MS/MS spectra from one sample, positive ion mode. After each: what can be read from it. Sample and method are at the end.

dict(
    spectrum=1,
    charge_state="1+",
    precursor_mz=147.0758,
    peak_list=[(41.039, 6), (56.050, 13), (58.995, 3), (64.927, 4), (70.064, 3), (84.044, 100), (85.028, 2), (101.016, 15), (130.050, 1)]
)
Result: Neutral formula C5H10N2O3 ([M+H]+); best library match Glutamine, SMILES N=C(O)CCC(N)C(=O)O. Alternative with the same formula: Isoglutamine (N=C(O)C(N)CCC(=O)O). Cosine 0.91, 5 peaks. Observed at 410 s.
Peaks:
  41.039 = C3H5+
  56.050 = C3H6N+ (loss of C2H5NO3)
  84.044 = C4H6NO+ (loss of CH5NO2)
  85.028 = C4H5O2+ (loss of CH6N2O)
  130.050 = C5H8NO3+ (loss of NH3)

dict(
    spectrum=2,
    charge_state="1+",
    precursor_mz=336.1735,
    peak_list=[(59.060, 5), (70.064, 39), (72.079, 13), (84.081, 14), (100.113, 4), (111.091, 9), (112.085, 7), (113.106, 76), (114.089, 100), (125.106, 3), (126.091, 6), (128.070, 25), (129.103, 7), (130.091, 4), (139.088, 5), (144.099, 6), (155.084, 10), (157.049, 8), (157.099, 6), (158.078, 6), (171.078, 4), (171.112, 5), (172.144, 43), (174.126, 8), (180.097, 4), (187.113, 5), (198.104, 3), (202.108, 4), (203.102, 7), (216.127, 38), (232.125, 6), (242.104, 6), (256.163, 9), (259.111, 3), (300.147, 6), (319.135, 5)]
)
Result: The ion is C13H26N3O7+. This ion alone may not settle the call. Confidence 0.93. Observed at 427 s.
Peaks:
  59.060 = C2H7N2+
  70.064 = C4H8N+
  72.079 = C4H10N+
  84.081 = C5H10N+
  111.091 = C6H11N2+
  112.085 = C5H10N3+
  113.106 = C6H13N2+
  114.089 = C6H12NO+
  126.091 = C7H12NO+
  128.070 = C6H10NO2+
  129.103 = C6H13N2O+
  144.099 = C7H14NO2+
  155.084 = C12H11+
  157.049 = C7H9O4+
  157.099 = C12H13+
  158.078 = C7H12NO3+
  171.112 = C8H15N2O2+
  172.144 = C8H18N3O+
  174.126 = C12H16N+
  180.097 = C5H14N3O4+
  203.102 = C8H15N2O4+
  232.125 = C9H18N3O4+
  242.104 = C11H16NO5+ (loss of C2H10N2O2)
  256.163 = C12H22N3O3+ (loss of CH4O4)

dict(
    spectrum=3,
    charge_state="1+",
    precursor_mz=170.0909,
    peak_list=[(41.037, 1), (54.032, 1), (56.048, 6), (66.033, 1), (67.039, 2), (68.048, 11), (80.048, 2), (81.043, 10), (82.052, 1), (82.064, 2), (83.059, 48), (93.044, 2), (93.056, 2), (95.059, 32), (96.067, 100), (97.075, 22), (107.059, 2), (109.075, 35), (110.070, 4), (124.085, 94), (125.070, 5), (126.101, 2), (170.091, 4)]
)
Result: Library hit: 1-Methyl-L-histidine; C7H11N3O2; [M+H]+; Cn1cnc(CC(N)C(=O)O)c1. The spectrum does not separate it from 3-methylhistidine (Cn1cncc1CC(N)C(=O)O). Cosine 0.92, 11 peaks. Observed at 415 s.
Peaks:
  56.048 = C3H6N+
  68.048 = C4H6N+
  83.059 = C4H7N2+ (loss of C3H5NO2)
  95.059 = C5H7N2+ (loss of C2H5NO2)
  97.075 = C5H9N2+ (loss of C2H3NO2)
  107.059 = C6H7N2+ (loss of CH5NO2)
  109.075 = C6H9N2+ (loss of CH3NO2)
  124.085 = C6H10N3+ (loss of CH2O2)
  125.070 = C6H9N2O+ (loss of CH3NO)
  126.101 = C6H12N3+ (loss of CO2)
  170.091 = C7H12N3O2+ precursor

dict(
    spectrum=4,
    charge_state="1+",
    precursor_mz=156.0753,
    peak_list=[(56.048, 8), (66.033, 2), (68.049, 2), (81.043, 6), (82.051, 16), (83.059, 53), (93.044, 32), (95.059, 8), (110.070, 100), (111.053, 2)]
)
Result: Level 2: histidine | C6H9N3O2 | [M+H]+ | NC(Cc1c[nH]cn1)C(=O)O. Belongs to Organic acids and derivatives / Carboxylic acids and derivatives. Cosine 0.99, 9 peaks. Observed at 415 s.
Peaks:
  56.048 = C3H6N+
  68.049 = C4H6N+ (loss of C2H4N2O2)
  81.043 = C4H5N2+ (piece *Cc1c[nH]cn1)
  83.059 = C4H7N2+ (piece *Cc1c[nH]cn1)
  93.044 = C5H5N2+ (loss of CH5NO2)
  95.059 = C5H7N2+ (loss of CH3NO2)
  110.070 = C5H8N3+ histidine immonium
  111.053 = C5H7N2O+ (loss of CH3NO)

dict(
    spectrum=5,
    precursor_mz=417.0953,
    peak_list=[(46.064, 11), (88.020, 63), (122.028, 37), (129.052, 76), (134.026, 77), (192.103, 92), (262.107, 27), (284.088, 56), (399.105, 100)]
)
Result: Unknown. Observed at 421 s.

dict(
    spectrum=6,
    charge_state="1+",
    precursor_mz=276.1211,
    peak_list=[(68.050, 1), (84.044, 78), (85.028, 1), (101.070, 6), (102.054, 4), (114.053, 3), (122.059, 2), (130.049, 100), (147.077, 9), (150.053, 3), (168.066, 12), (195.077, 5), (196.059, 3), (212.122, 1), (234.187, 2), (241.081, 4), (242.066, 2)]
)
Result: The ion is C10H18N3O6+. Class: Carboxylic acids and derivatives. Confidence 1.00. Observed at 411 s.
Peaks:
  84.044 = C4H6NO+
  101.070 = C4H9N2O+
  102.054 = C4H8NO2+
  130.049 = C5H8NO3+
  147.077 = C5H11N2O3+
  168.066 = C8H10NO3+
  195.077 = C9H11N2O3+ (loss of CH7NO3)
  241.081 = C10H13N2O5+ (loss of H2O + NH3)

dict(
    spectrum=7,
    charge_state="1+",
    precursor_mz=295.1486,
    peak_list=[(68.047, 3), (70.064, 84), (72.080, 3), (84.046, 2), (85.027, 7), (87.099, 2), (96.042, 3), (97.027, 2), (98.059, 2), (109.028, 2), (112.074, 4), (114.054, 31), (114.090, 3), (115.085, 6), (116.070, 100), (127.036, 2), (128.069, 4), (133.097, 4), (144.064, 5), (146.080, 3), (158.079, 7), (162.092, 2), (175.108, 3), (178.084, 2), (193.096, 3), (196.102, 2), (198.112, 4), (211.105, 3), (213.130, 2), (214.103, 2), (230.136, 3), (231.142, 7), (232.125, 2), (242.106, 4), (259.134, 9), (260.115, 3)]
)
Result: C11H23N2O7+; most likely C11H22N2O7 as [M+H]+. No structure assigned. Confidence 0.94. Observed at 428 s.
Peaks:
  70.064 = C4H8N+
  85.027 = C4H5O2+
  114.054 = C5H8NO2+
  115.085 = C5H11N2O+
  116.070 = C5H10NO2+
  128.069 = C6H10NO2+
  133.097 = C5H13N2O2+
  144.064 = C6H10NO3+
  158.079 = C7H12NO3+
  198.112 = C10H16NO3+ (loss of CH7NO4)

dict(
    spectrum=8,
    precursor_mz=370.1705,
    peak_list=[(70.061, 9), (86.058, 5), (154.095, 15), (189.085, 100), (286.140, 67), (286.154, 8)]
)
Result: No confident match or formula. Observed at 423 s.

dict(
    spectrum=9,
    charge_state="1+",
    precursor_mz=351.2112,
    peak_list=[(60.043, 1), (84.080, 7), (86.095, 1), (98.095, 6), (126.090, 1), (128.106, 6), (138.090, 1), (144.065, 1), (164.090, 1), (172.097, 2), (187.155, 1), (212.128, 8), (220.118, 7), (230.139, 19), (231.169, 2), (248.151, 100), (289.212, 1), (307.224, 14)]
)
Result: The ion is C16H27N6O3+. This ion alone may not settle the call. Confidence 0.93. Observed at 437 s.
Peaks:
  84.080 = C5H10N+
  98.095 = C6H12N+
  128.106 = C7H14NO+
  212.128 = C11H18NO3+
  220.118 = C10H14N5O+
  230.139 = C12H16N5+
  248.151 = C12H18N5O+
  307.224 = C15H27N6O+ (loss of CO2)

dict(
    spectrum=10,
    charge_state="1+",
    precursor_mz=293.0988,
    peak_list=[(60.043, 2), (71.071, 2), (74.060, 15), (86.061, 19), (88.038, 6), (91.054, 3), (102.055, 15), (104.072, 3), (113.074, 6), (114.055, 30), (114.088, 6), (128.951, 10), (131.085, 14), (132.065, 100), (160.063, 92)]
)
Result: [M+H]+, C10H16N2O8, O=C(O)CN(CCN(CC(=O)O)CC(=O)O)CC(=O)O, EDTA [level 2]. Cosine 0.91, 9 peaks. Observed at 430 s.
Peaks:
  60.043 = C2H6NO+
  74.060 = C3H8NO+
  86.061 = C4H8NO+
  88.038 = C3H6NO2+
  102.055 = C4H8NO2+
  114.055 = C5H8NO2+
  132.065 = C5H10NO3+

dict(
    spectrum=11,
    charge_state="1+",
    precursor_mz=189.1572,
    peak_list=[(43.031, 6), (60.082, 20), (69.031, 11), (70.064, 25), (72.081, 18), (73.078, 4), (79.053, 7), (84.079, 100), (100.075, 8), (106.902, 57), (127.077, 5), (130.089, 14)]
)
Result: The ion is C9H21N2O2+. Confidence 1.00. Observed at 421 s.
Peaks:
  60.082 = C3H10N+
  69.031 = C4H5O+
  70.064 = C4H8N+
  72.081 = C4H10N+
  79.053 = C6H7+
  84.079 = C5H10N+
  100.075 = C5H10NO+ (loss of C4H11NO)

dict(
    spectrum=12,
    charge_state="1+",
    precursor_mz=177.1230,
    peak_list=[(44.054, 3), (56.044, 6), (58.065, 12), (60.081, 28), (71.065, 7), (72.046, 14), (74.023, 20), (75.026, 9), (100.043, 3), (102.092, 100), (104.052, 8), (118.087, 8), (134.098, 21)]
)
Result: The ion is C7H17N2O3+. Confidence 0.97. Observed at 406 s.
Possible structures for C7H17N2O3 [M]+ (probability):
  [(2S)-4-aminooxy-2-hydroxy-4-oxobutyl]-trimethylazanium, C[N+](C)(C)CC(O)CC(=O)ON: 0.10
  C[N+](C)(C)CC(O)CC(=O)NO (in silico): 0.05
  something else: 0.85
Peaks:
  58.065 = C3H8N+
  60.081 = C3H10N+
  74.023 = C2H4NO2+
  102.092 = C5H12NO+ (loss of C2H5NO2)
  118.087 = C5H12NO2+ (loss of C2H5NO)

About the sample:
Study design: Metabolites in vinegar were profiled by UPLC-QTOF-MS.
Preparation in this study: UPLC-QTOF-MS of vinegar, positive mode.
Sample: run type: pooled QC; method: positive mode UPLC-QTOF
Dataset: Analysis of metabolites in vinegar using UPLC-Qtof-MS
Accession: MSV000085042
